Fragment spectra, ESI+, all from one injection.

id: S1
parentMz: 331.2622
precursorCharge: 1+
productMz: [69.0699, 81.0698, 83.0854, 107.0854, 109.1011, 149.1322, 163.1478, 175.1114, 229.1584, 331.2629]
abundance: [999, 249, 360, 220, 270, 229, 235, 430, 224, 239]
label: ["C5H9+", "C6H9+", "C6H11+", "C8H11+", "C8H13+", "C11H17+", "C12H19+", "C12H15O+", "C16H21O+", "precursor"]
Result: Ion formula C22H35O2+; adduct and structure open. (p = 1.00). It comes off at 9.1 min.

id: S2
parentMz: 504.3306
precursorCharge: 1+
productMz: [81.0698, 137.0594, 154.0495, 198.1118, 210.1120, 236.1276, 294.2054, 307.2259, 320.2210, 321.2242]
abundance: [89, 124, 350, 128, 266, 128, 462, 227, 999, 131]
label: ["C6H9+", "C8H9O2+", "C7H8NO3+", "C10H16NO3+", "C11H16NO3+", "C13H18NO3+", "C17H28NO3+", "C19H31O3+", "C19H30NO3+", null]
Result: Best ion formula, uncertain: C29H46NO6+. (p = 0.75). It comes off at 9.6 min.

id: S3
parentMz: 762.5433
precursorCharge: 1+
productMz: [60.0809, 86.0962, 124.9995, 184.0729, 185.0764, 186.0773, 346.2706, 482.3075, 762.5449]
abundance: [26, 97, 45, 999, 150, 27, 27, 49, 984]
label: [null, "C5H12N+", "C2H6O4P+", "C5H15NO4P+", null, null, null, null, "precursor"]
Result: ether phosphatidylcholine; PC O-36:7; C44H76NO7P; [M+H]+. Sum composition; the individual chains are not resolved. It comes off at 9.8 min.

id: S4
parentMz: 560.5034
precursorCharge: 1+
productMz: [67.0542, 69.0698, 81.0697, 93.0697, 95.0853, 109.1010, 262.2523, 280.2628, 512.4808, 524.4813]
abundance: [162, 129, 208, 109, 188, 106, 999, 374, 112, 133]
label: ["C5H7+", "C5H9+", "C6H9+", "C7H9+", "C7H11+", "C8H13+", "C18H32N+", "C18H34NO+", "C35H62NO+ (CH4O2 lost)", "C36H62NO+ (2 H2O lost)"]
Result: Ion C36H66NO3+, likely [M+H]+ of C36H65NO3; structure open. (p = 0.92). It comes off at 9.9 min.

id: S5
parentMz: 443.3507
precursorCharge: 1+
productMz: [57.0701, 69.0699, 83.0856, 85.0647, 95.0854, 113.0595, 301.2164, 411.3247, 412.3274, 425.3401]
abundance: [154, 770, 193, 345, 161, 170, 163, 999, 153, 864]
label: ["C4H9+", "C5H9+", "C6H11+", "C5H9O+", "C7H11+", "C6H9O2+", "C20H29O2+", "C28H43O2+ (CH4O lost)", null, "C29H45O2+ (H2O lost)"]
Result: Ion formula C29H47O3+; adduct and structure open. Likely class: Steroids and steroid derivatives. (p = 1.00). It comes off at 9.9 min.

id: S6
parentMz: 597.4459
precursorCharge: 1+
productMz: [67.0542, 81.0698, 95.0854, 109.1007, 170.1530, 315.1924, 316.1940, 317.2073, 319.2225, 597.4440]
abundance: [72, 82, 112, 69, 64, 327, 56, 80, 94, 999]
label: ["C5H7+", "C6H9+", "C7H11+", "C8H13+", "C10H20NO+", null, null, null, null, "precursor"]
Result: Level 4: C32H55F3N6O | [M+H]+. It comes off at 9.9 min.

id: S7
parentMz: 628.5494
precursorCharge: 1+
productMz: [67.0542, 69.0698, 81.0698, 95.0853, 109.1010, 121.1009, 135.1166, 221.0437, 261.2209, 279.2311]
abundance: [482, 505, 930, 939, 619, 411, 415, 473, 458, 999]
label: ["C5H7+", "C5H9+", "C6H9+", "C7H11+", "C8H13+", null, "C10H15+", null, "C18H29O+", "C18H31O2+"]
Result: Ion C37H74NO6+, likely [M+NH4]+ of C37H70O6; structure open. Likely class: Fatty Acyls. (p = 0.98). It comes off at 10.1 min.

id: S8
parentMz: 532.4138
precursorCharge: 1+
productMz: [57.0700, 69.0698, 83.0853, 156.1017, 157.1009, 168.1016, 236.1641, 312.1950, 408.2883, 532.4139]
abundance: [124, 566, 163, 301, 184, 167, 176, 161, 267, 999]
label: ["C4H9+", "C5H9+", "C6H11+", "C8H14NO2+", "C12H13+", "C9H14NO2+", "C14H22NO2+", "C20H26NO2+", "C27H38NO2+", "precursor"]
Result: Formula only (level 4): ion C36H54NO2+; adduct uncertain. It comes off at 10.4 min.

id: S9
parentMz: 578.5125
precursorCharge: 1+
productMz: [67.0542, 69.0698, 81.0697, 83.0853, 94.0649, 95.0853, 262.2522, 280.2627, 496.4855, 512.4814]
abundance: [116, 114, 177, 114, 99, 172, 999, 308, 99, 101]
label: ["C5H7+", "C5H9+", "C6H9+", "C6H11+", "C6H8N+", "C7H11+", "C18H32N+", "C18H34NO+", "C35H62N+ (CH6O4 lost)", "C35H62NO+ (CH6O3 lost)"]
Result: Ion formula C36H68NO4+; adduct and structure open. (p = 1.00). It comes off at 10.4 min.

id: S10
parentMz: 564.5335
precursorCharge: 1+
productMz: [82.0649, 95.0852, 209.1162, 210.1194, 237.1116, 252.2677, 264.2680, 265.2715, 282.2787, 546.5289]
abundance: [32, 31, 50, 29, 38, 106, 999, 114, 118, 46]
label: [null, null, "C12H17O3+", null, null, "C17H34N+", "C18H34N+", null, "C18H36NO+", null]
Result: Fragments are those of a ceramide. Mass fits Cer 18:1;O2/18:1, C36H69NO3, as [M+H]+. It comes off at 11.0 min.

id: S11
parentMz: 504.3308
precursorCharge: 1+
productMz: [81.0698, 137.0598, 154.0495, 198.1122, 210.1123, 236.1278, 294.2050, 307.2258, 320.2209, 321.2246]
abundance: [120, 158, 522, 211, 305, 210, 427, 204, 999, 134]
label: ["C6H9+", "C8H9O2+", "C7H8NO3+", "C10H16NO3+", "C11H16NO3+", "C13H18NO3+", "C17H28NO3+", "C19H31O3+", "C19H30NO3+", null]
Result: Best ion formula, uncertain: C29H46NO6+. (p = 0.75). It comes off at 12.0 min.

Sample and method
Species: Alternaria
Instrument: Q Exactive
Sample: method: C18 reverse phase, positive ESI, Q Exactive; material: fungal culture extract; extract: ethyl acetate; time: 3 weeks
Project: Chemical and Genetic Fungal Diversity
Tags: LCMS, ALTERNARIA
